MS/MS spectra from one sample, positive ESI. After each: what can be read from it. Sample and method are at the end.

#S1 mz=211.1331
151.1118: 100 (C10H15O+ (C2H4O2 lost)) | 123.0804: 43 (C8H11O+ (C4H8O2 lost)) | 179.1067: 19 (C11H15O2+ (CH4O lost)) | 211.1328: 14 (C12H19O3+ precursor) | 109.0648: 10 (C7H9O+) | 133.1012: 9 (C10H13+ (C2H6O3 lost)) | 165.1276: 7 (C11H17O+ (CH2O2 lost)) | 123.1167: 6 (C9H15+ (C3H4O3 lost)) | 81.0701: 6 (C6H9+) | 95.0856: 5 (C7H11+)
ID: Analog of Methyl jasmonate (CCC=CCC1C(=O)CCC1CC(=O)OC); mass difference -14.0157, -CH2. Ion C12H19O3+, neutral C12H18O3. The scaffold is a hypothesis. Elutes at 8.8 min.

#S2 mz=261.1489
261.1485: 100 (C16H21O3+ precursor) | 243.1381: 59 (C16H19O2+ (H2O lost)) | 215.1431: 50 (C15H19O+ (CH2O2 lost)) | 173.0962: 43 (C12H13O+ (C4H8O2 lost)) | 201.1274: 41 (C14H17O+ (C2H4O2 lost)) | 173.1325: 39 (C13H17+ (C3H4O3 lost)) | 161.0961: 36 (C11H13O+) | 187.1118: 34 (C13H15O+ (C3H6O2 lost)) | 145.1012: 33 (C11H13+) | 159.1169: 31 (C12H15+)
ID: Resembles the [M+H-2H2O]+ spectrum of a known compound (C=C1C(=O)OC2C1CCC(C)C(CCC(=O)O)C2(C)O, m/z 247.1329); the precursor differs by +CH2. That gives C16H21O3+. Suggests one more CH2 (methylated form or homolog). The link is tentative. Elutes at 8.4 min.

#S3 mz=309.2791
95.0856: 100 (C7H11+) | 81.0701: 90 (C6H9+) | 109.1012: 77 (C8H13+) | 107.0856: 75 (C8H11+) | 121.1011: 56 | 85.0649: 53 (C5H9O+) | 93.0699: 53 (C7H9+) | 291.1953: 49 | 147.1169: 48 (C11H15+) | 133.1012: 46 (C10H13+)
ID: Ion C20H37O2+, likely [M+H]+ of C20H36O2; structure open. Confidence 0.87. Elutes at 8.5 min.

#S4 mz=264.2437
264.2435: 100 (C16H30N3+ precursor) | 196.1808: 38 (C11H22N3+ (C5H8 lost)) | 128.1182: 30 (C6H14N3+) | 154.1590: 1 | 111.0915: 1 | 84.0807: 1
ID: Ion C16H30N3+, likely [M+H]+ of C16H29N3; structure open. Confidence 0.91. Elutes at 8.7 min.
Structure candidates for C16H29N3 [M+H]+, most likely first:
0.21 1,2,3-tris(3-methylbut-2-enyl)guanidine, CC(C)=CCN=C(NCC=C(C)C)NCC=C(C)C
0.13 CC(C)=CCNC(=N)N(CC=C(C)C)CC=C(C)C (in silico)
0.66 none of these

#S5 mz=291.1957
291.1953: 100 (C18H27O3+ precursor) | 273.1851: 84 (C18H25O2+ (H2O lost)) | 119.0856: 48 (C9H11+) | 145.1012: 45 (C11H13+) | 107.0856: 43 (C8H11+) | 99.0441: 40 | 135.0804: 39 (C9H11O+) | 81.0701: 39 (C6H9+) | 109.0648: 37 (C7H9O+) | 95.0856: 36 (C7H11+)
ID: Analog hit: Normethandrone | CC1(O)CCC2C3CCC4=CC(=O)CCC4C3CCC21C | [M+H]+ | delta +1.9793 | +O -CH2. Likely C18H26O3, observed as [M+H]+. The scaffold is a hypothesis. Elutes at 8.6 min.

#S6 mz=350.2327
287.2006: 100 (C19H27O2+ (CH5NO2 lost)) | 269.1916: 86 | 315.1950: 65 (C20H27O3+ (H2O + NH3 lost)) | 333.2063: 28 (C20H29O4+ (NH3 lost)) | 161.0962: 27 (C11H13O+) | 251.1799: 23 (C19H23+ (CH9NO4 lost)) | 297.1842: 22 (C20H25O2+ (2 H2O + NH3 lost)) | 121.1012: 19 | 159.1169: 16 (C12H15+) | 177.0911: 16 (C11H13O2+)
ID: Ion C20H32NO4+, likely [M+NH4]+ of C20H28O4; structure open. Confidence 0.98. Elutes at 8.6 min.

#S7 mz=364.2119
347.1854: 100 (C20H27O5+ (NH3 lost)) | 191.1430: 92 (C13H19O+) | 189.1274: 36 (C13H17O+) | 173.1325: 36 (C13H17+) | 329.1749: 21 (C20H25O4+ (H2O + NH3 lost)) | 311.1643: 17 (C20H23O3+ (2 H2O + NH3 lost)) | 231.1382: 17 (C15H19O2+) | 190.1351: 16 (C13H18O+•) | 364.2132: 11 (C20H30NO5+ precursor) | 131.0855: 11 (C10H11+)
ID: Ion C20H30NO5+, likely [M+NH4]+ of C20H26O5; structure open. Confidence 0.96. Elutes at 8.7 min.

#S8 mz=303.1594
303.1591: 100 (C18H23O4+ precursor) | 245.1172: 83 (C15H17O3+ (C3H6O lost)) | 203.1065: 33 (C13H15O2+) | 261.1485: 21 (C16H21O3+ (C2H2O lost)) | 202.0987: 20 (C13H14O2+•) | 201.0909: 19 (C13H13O2+) | 227.1066: 18 (C15H15O2+ (C3H8O2 lost)) | 243.1379: 12 (C16H19O2+ (C2H4O2 lost)) | 161.0960: 11 (C11H13O+) | 83.0856: 10 (C6H11+)
ID: Ion formula C18H23O4+; adduct and structure open. Confidence 1.00. Elutes at 8.8 min.

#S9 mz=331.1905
331.1905: 100 (C20H27O4+ precursor) | 313.1807: 50 (C20H25O3+ (H2O lost)) | 267.1745: 39 (C19H23O+ (CH2O2 + H2O lost)) | 285.1859: 32 (C19H25O2+ (CH2O2 lost)) | 95.0855: 29 (C7H11+) | 109.1012: 26 (C8H13+) | 107.0855: 24 (C8H11+) | 81.0700: 23 (C6H9+) | 121.1012: 22 | 295.1700: 22 (C20H23O2+ (2 H2O lost))
ID: Ion formula C20H27O4+; adduct and structure open. Confidence 0.99. Elutes at 8.5 min.

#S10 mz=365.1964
177.1275: 100 (C12H17O+) | 205.1224: 93 (C13H17O2+) | 159.1169: 62 (C12H15+) | 195.1380: 56 (C12H19O2+) | 347.1859: 53 (C20H27O5+ (H2O lost)) | 329.1752: 53 (C20H25O4+ (2 H2O lost)) | 135.1168: 52 (C10H15+) | 107.0856: 52 (C8H11+) | 145.1012: 49 (C11H13+) | 311.1647: 44 (C20H23O3+ (3 H2O lost))
ID: Ion formula C20H29O6+; adduct and structure open. Confidence 1.00. Elutes at 8.4 min.

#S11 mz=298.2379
100.0757: 100 (C5H10NO+) | 182.1540: 58 (C11H20NO+) | 238.2167: 49 (C15H28NO+ (C2H4O2 lost)) | 81.0701: 24 (C6H9+) | 140.1434: 13 (C9H18N+) | 280.2271: 12 (C17H30NO2+ (H2O lost)) | 123.1168: 8 (C9H15+) | 220.2061: 8 (C15H26N+ (C2H6O3 lost)) | 101.0597: 6 (C5H9O2+) | 263.1642: 6
ID: Ion formula C17H32NO3+; adduct and structure open. Confidence 1.00. Elutes at 8.3 min.

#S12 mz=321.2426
321.2419: 100 (C20H33O3+ precursor) | 303.2314: 94 (C20H31O2+ (H2O lost)) | 161.0962: 76 (C11H13O+) | 175.1118: 56 (C12H15O+) | 189.1274: 52 (C13H17O+) | 135.0804: 42 (C9H11O+) | 183.1169: 31 | 285.2210: 30 (C20H29O+ (2 H2O lost)) | 201.1273: 28 | 159.1169: 28 (C12H15+)
ID: Ion C20H33O3+, likely [M+H]+ of C20H32O3; structure open. Confidence 0.77. Elutes at 8.6 min.

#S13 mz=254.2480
222.2218: 100 (C15H28N+ (CH4O lost)) | 254.2480: 96 (C16H32NO+ precursor) | 196.2060: 13 (C13H26N+ (C3H6O lost)) | 192.1465: 5 | 83.0493: 4 (C5H7O+) | 191.1432: 4 | 236.1727: 3 | 89.0598: 2 | 219.1380: 2 | 236.1364: 1
ID: Ion formula C16H32NO+; adduct and structure open. Confidence 0.97. Elutes at 8.5 min.

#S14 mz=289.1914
160.0757: 100 (C10H10NO+) | 159.0918: 83 (C10H11N2+) | 177.1023: 59 (C10H13N2O+) | 95.0856: 35 (C7H11+) | 289.1887: 22 (C17H25N2O2+ precursor) | 271.1790: 17 | 132.0808: 8 (C9H10N+) | 130.0652: 5 (C9H8N+) | 84.0445: 5 | 109.1012: 4
ID: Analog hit: Trp-C7:0 | CCCCCCC(=O)NC(Cc1c[nH]c2ccccc12)C(=O)O | [M+H]+ | delta -27.9949 | -CO. Ion C17H25N2O2+, neutral C17H24N2O2. The link is tentative. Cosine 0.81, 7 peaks. Elutes at 8.4 min.

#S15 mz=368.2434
109.1012: 100 (C8H13+) | 333.2060: 40 (C20H29O4+ (H2O + NH3 lost)) | 127.1117: 15 (C8H15O+) | 287.2000: 8 (C19H27O2+ (CH7NO3 lost)) | 315.1951: 8 (C20H27O3+ (2 H2O + NH3 lost)) | 207.1015: 5 (C12H15O3+) | 161.0960: 5 (C11H13O+) | 133.1012: 4 (C10H13+) | 159.0805: 4 | 81.0701: 4
ID: Ion formula C20H34NO5+; adduct and structure open. Confidence 1.00. Elutes at 8.3 min.

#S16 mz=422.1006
286.0266: 100 (C15H9ClNO3+) | 318.0529: 29 (C16H13ClNO4+) | 422.1001: 19 (C20H21ClNO7+ precursor) | 258.0317: 13 | 376.0580: 9 (C18H15ClNO6+ (C2H6O lost)) | 346.0840: 7 (C18H17ClNO4+ (*Cc1nc(C)c(C(=O)OC)c(-c2ccccc2Cl)c1C(=O)OCC)) | 387.2192: 1 | 314.0572: 1 (C17H13ClNO3+) | 109.1012: 1 | 119.0857: 1
ID: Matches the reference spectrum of O-Des[2-aminoethyl]-O-carboxymethyl dehydroamlodipine. Formula C20H20ClNO7, ion [M+H]+, structure CCOC(=O)c1c(COCC(=O)O)nc(C)c(C(=O)OC)c1-c1ccccc1Cl. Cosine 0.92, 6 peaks. Elutes at 8.5 min.

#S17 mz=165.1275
165.1274: 100 (C11H17O+ precursor) | 109.0648: 18 (C7H9O+ (C4H8 lost)) | 95.0492: 13 (C6H7O+ (C5H10 lost)) | 81.0700: 11 (C6H9+ (C5H8O lost)) | 105.0699: 9 (C8H9+ (C3H8O lost)) | 121.1012: 8 | 147.1168: 6 (C11H15+ (H2O lost)) | 119.0855: 5 (C9H11+ (C2H6O lost)) | 95.0855: 4 (C7H11+ (C4H6O lost)) | 107.0855: 3 (C8H11+ (C3H6O lost))
ID: Ion formula C11H17O+; adduct and structure open. Confidence 1.00. Elutes at 8.8 min.

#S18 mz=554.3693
158.1177: 100 (C8H16NO2+) | 123.0805: 31 (C8H11O+) | 116.0707: 23 (C5H10NO2+) | 98.0965: 18 (C6H12N+) | 233.1536: 14 (C15H21O2+) | 97.0649: 12 (C6H9O+) | 116.1071: 11 (C6H14NO+) | 113.0598: 9 (C6H9O2+) | 490.3172: 8 (C28H44NO6+ (C2H8O2 lost)) | 236.1492: 8 (C10H22NO5+)
ID: Ion C30H52NO8+, likely [M+H]+ of C30H51NO8; structure open. Confidence 0.92. Elutes at 8.9 min.
Structure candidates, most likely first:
0.25 CCC1OC(=O)C(C)=CC(C)C(OC2OC(C)CC(N(C)C)C2O)C(C)(OC)CC(C)C(=O)C(C)=CC1(C)O as [M+H]+
0.06 CCC1OC(=O)C(C)C(O)C(C)C(OC2OC(C)CC(N(C)C)C2O)C(C)(OC)CC(C)C(=O)C(C)=CC1(C)O as [M+H-H2O]+
0.06 CCC1OC(=O)C(C)C(O)C(C)C(OC2OC(C)CC(N(C)C)C2O)C(C)(OC)CC(C)=C2OC1(C)C=C2C as [M+H]+
0.03 CCC1OC(=O)C(C)C(=O)C(C)C(OC2OC(C)CC(N(C)C)C2O)C(C)(OC)CC(C)C(=O)C(C)=CC1C as [M+H]+ (in silico)
0.60 none of these

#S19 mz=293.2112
147.1168: 100 (C11H15+) | 99.0441: 83 (C5H7O2+) | 121.1012: 63 | 105.0699: 31 (C8H9+) | 95.0856: 23 (C7H11+) | 275.2002: 21 (C18H27O2+ (H2O lost)) | 119.0856: 21 (C9H11+) | 149.0962: 18 (C10H13O+) | 215.1433: 18 (C15H19O+ (C3H10O2 lost)) | 107.0856: 17 (C8H11+)
ID: Ion formula C18H29O3+; adduct and structure open. Confidence 1.00. Elutes at 8.3 min.

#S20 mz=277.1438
277.1437: 100 (C16H21O4+ precursor) | 123.0440: 43 (C7H7O2+) | 235.1330: 35 (C14H19O3+ (C2H2O lost)) | 111.0805: 21 (C7H11O+) | 107.0856: 18 (C8H11+) | 83.0857: 16 (C6H11+) | 95.0492: 14 (C6H7O+) | 193.0860: 13 (C11H13O3+ (C5H8O lost)) | 93.0699: 13 (C7H9+) | 151.0390: 13 (C8H7O3+)
ID: Ion formula C16H21O4+; adduct and structure open. Confidence 0.99. Elutes at 8.8 min.

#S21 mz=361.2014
127.0390: 100 (C6H7O3+) | 361.2012: 94 (C21H29O5+ precursor) | 329.1747: 23 (C20H25O4+ (CH4O lost)) | 107.0855: 20 (C8H11+) | 269.1540: 19 (C18H21O2+ (C3H8O3 lost)) | 159.1168: 18 (C12H15+) | 93.0699: 16 (C7H9+) | 99.0440: 16 (C5H7O2+) | 81.0701: 14 (C6H9+) | 119.0855: 14 (C9H11+)
ID: Ion formula C21H29O5+; adduct and structure open. Confidence 1.00. Elutes at 8.5 min.

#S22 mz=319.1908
319.1899: 100 (C19H27O4+ precursor) | 109.0649: 89 (C7H9O+) | 109.1013: 80 (C8H13+) | 301.1801: 72 (C19H25O3+ (H2O lost)) | 301.2164: 63 | 107.0856: 60 (C8H11+) | 95.0856: 58 (C7H11+) | 93.0700: 55 (C7H9+) | 81.0701: 54 (C6H9+) | 121.1012: 54
ID: Ion formula C19H27O4+; adduct and structure open. Confidence 0.99. Elutes at 8.4 min.

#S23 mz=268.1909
233.1537: 100 (C15H21O2+ (H2O + NH3 lost)) | 175.1118: 66 (C12H15O+ (C3H11NO2 lost)) | 133.1012: 64 (C10H13+) | 173.1325: 59 (C13H17+ (C2H9NO3 lost)) | 193.1223: 53 (C12H17O2+ (C3H9NO lost)) | 215.1432: 47 (C15H19O+ (2 H2O + NH3 lost)) | 99.0441: 44 (C5H7O2+) | 197.1324: 40 (C15H17+ (H9NO3 lost)) | 105.0699: 31 (C8H9+) | 157.1013: 26 (C12H13+)
ID: Ion C15H26NO3+, likely [M+NH4]+ of C15H22O3; structure open. Confidence 0.99. Elutes at 8.6 min.

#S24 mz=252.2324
252.2323: 100 (C16H30NO+ precursor) | 220.2061: 81 (C15H26N+ (CH4O lost)) | 194.1903: 13 (C13H24N+ (C3H6O lost)) | 83.0857: 6 (C6H11+) | 96.0808: 6 (C6H10N+) | 234.1519: 5 | 108.0809: 3 | 136.0755: 2 | 157.1586: 2 | 206.1531: 2
ID: Ion formula C16H30NO+; adduct and structure open. Confidence 0.99. Elutes at 8.3 min.

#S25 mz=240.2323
240.2322: 100 (C15H30NO+ precursor) | 95.0855: 54 (C7H11+) | 81.0700: 28 (C6H9+) | 121.1011: 17 | 109.1013: 15 (C8H13+) | 223.1694: 14 | 187.1482: 12 | 181.1011: 11 | 107.0856: 11 (C8H11+) | 83.0856: 8 (C6H11+)
ID: Ion formula C15H30NO+; adduct and structure open. Confidence 0.99. Elutes at 8.6 min.

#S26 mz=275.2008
275.2007: 100 (C18H27O2+ precursor) | 161.0961: 45 (C11H13O+) | 199.1481: 40 (C15H19+ (C3H8O2 lost)) | 217.1588: 38 (C15H21O+ (C3H6O lost)) | 257.1900: 34 (C18H25O+ (H2O lost)) | 147.1168: 30 (C11H15+) | 121.1012: 30 | 95.0855: 29 (C7H11+) | 133.1011: 26 (C10H13+) | 159.1169: 26 (C12H15+)
ID: Ion formula C18H27O2+; adduct and structure open. Confidence 1.00. Elutes at 8.6 min.

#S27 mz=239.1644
179.1430: 100 (C12H19O+ (C2H4O2 lost)) | 239.1639: 40 (C14H23O3+ precursor) | 109.0648: 30 (C7H9O+) | 211.1692: 24 (C13H23O2+ (CO lost)) | 95.0855: 22 (C7H11+) | 193.1587: 18 (C13H21O+ (CH2O2 lost)) | 123.0804: 16 (C8H11O+) | 85.0649: 15 (C5H9O+) | 221.1536: 15 (C14H21O2+ (H2O lost)) | 109.1012: 13 (C8H13+)
ID: Ion formula C14H23O3+; adduct and structure open. Confidence 1.00. Elutes at 8.7 min.

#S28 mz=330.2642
85.0285: 100 (C4H5O2+) | 330.2641: 66 (C18H36NO4+ precursor) | 271.1904: 13 (C15H27O4+ (C3H9N lost)) | 95.0856: 9 (C7H11+) | 81.0700: 4 | 144.1019: 3 | 277.1801: 2 | 109.1012: 2 | 151.1482: 2 | 169.1586: 2
ID: CAR 11:0, C18H35NO4, [M+H]+; acylcarnitine by its class-specific fragments. Branching and the place of the chain on the backbone are not determined. Elutes at 8.5 min.

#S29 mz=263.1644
263.1643: 100 (C16H23O3+ precursor) | 245.1538: 58 (C16H21O2+ (H2O lost)) | 203.1431: 42 (C14H19O+ (C2H4O2 lost)) | 217.1587: 37 (C15H21O+ (CH2O2 lost)) | 199.1480: 26 (C15H19+ (CH2O2 + H2O lost)) | 137.0961: 25 (C9H13O+) | 157.1013: 25 (C12H13+) | 119.0856: 23 (C9H11+) | 107.0855: 22 (C8H11+) | 109.1012: 21 (C8H13+)
ID: Ion formula C16H23O3+; adduct and structure open. Confidence 1.00. Elutes at 8.7 min.

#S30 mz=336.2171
218.1904: 100 (C15H24N+) | 318.2069: 37 (C19H28NO3+ (H2O lost)) | 117.0699: 29 (C9H9+) | 91.0542: 28 (C7H7+) | 100.0393: 25 (C4H6NO2+) | 105.0699: 22 (C8H9+) | 131.0855: 22 (C10H11+) | 120.0808: 20 (C8H10N+) | 336.2202: 15 (C19H30NO4+ precursor) | 301.1809: 10
ID: Ion formula C19H30NO4+; adduct and structure open. Confidence 1.00. Elutes at 8.6 min.

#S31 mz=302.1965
90.0550: 100 (C3H8NO2+) | 256.1908: 76 (C14H26NO3+ (CH2O2 lost)) | 179.1067: 46 | 149.1326: 44 (C11H17+) | 253.1437: 32 (C14H21O4+ (CH7NO lost)) | 95.0856: 30 (C7H11+) | 81.0701: 26 (C6H9+) | 284.1865: 20 (C15H26NO4+ (H2O lost)) | 93.0699: 18 (C7H9+) | 167.1432: 18 (C11H19O+)
ID: Ion C15H28NO5+, likely [M+H]+ of C15H27NO5; structure open. Confidence 0.97. Elutes at 8.3 min.

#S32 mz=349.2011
349.2013: 100 (C20H29O5+ precursor) | 331.1909: 64 (C20H27O4+ (H2O lost)) | 285.1849: 56 (C19H25O2+ (CH2O2 + H2O lost)) | 313.1799: 50 (C20H25O3+ (2 H2O lost)) | 109.1012: 31 (C8H13+) | 107.0856: 31 (C8H11+) | 99.0441: 30 (C5H7O2+) | 257.1899: 30 (C18H25O+ (C2H4O4 lost)) | 243.1744: 29 (C17H23O+) | 119.0855: 25 (C9H11+)
ID: Ion C20H29O5+, likely [M+H]+ of C20H28O5; structure open. Confidence 0.86. Elutes at 8.3 min.

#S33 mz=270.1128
270.1125: 100 (C16H16NO3+ precursor) | 224.1071: 15 (C15H14NO+ (CH2O2 lost)) | 252.1020: 14 (C16H14NO2+ (H2O lost)) | 179.0856: 5 (C14H11+ (C2H5NO3 lost)) | 196.1120: 5 (C14H14N+ (C2H2O3 lost)) | 169.0648: 5 (C12H9O+) | 207.0807: 5 (C15H11O+ (CH5NO2 lost)) | 118.0651: 5 (C8H8N+) | 122.0237: 4 (C6H4NO2+) | 234.0915: 4 (C16H12NO+ (2 H2O lost))
ID: Ion C16H16NO3+, likely [M+H]+ of C16H15NO3; structure open. Confidence 0.95. Elutes at 8.4 min.

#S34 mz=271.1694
201.0909: 100 (C13H13O2+ (C5H10 lost)) | 271.1693: 89 (C18H23O2+ precursor) | 183.0804: 10 (C13H11O+ (C5H12O lost)) | 157.0648: 7 (C11H9O+) | 187.1117: 6 (C13H15O+ (C5H8O lost)) | 175.1118: 6 (C12H15O+ (C6H8O lost)) | 229.1588: 5 (C16H21O+ (C2H2O lost)) | 173.0960: 5 (C12H13O+ (C6H10O lost)) | 253.1590: 4 (C18H21O+ (H2O lost)) | 169.1012: 3
ID: Ion formula C18H23O2+; adduct and structure open. Confidence 1.00. Elutes at 8.7 min.

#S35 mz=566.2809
155.0703: 100 (C8H11O3+) | 83.0493: 68 (C5H7O+) | 87.0442: 39 (C4H7O2+) | 169.0860: 36 (C9H13O3+) | 173.0810: 27 (C8H13O4+) | 259.1174: 21 (C12H19O6+) | 101.0598: 19 (C5H9O2+) | 191.0913: 14 (C8H15O5+) | 273.1333: 12 (C13H21O6+) | 255.1223: 9 (C13H19O5+)
ID: Ion C25H44NO13+, likely [M+NH4]+ of C25H40O13; structure open. Confidence 0.98. Elutes at 8.7 min.

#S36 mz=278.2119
218.1906: 100 (C15H24N+ (C2H4O2 lost)) | 260.2009: 33 (C17H26NO+ (H2O lost)) | 91.0543: 26 (C7H7+) | 117.0699: 23 (C9H9+) | 120.0808: 21 (C8H10N+) | 105.0700: 20 (C8H9+) | 131.0856: 14 (C10H11+) | 278.2122: 10 (C17H28NO2+ precursor) | 97.1013: 8 (C7H13+) | 137.0598: 7 (C8H9O2+)
ID: Ion C17H28NO2+, likely [M+H]+ of C17H27NO2; structure open. Confidence 0.99. Elutes at 8.9 min.
Structure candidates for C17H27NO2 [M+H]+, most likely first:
0.12 CCCCCCC(O)C(Cc1ccccc1)NC(C)=O (in silico)
0.88 none of these

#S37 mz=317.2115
109.1012: 100 (C8H13+) | 317.2113: 92 (C20H29O3+ precursor) | 95.0492: 51 (C6H7O+) | 111.0441: 50 (C6H7O2+) | 119.0856: 44 (C9H11+) | 101.0598: 42 (C5H9O2+) | 299.2003: 41 (C20H27O2+ (H2O lost)) | 129.0546: 40 (C6H9O3+) | 133.1012: 40 (C10H13+) | 107.0856: 38 (C8H11+)
ID: Ion formula C20H29O3+; adduct and structure open. Confidence 1.00. Elutes at 8.5 min.

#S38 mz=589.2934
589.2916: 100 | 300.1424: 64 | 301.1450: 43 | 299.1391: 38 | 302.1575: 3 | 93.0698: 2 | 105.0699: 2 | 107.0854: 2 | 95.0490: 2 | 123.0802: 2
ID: No confident match or formula. Elutes at 8.4 min.

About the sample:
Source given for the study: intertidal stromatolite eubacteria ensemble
MS platform: Q Exactive
Preparation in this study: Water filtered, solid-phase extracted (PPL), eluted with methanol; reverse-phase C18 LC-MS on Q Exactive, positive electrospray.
Run details: method: C18 reverse phase, positive ESI, Q Exactive; material: pool water (dissolved organic matter); setting: stromatolite barrage pool; site: S10
Title: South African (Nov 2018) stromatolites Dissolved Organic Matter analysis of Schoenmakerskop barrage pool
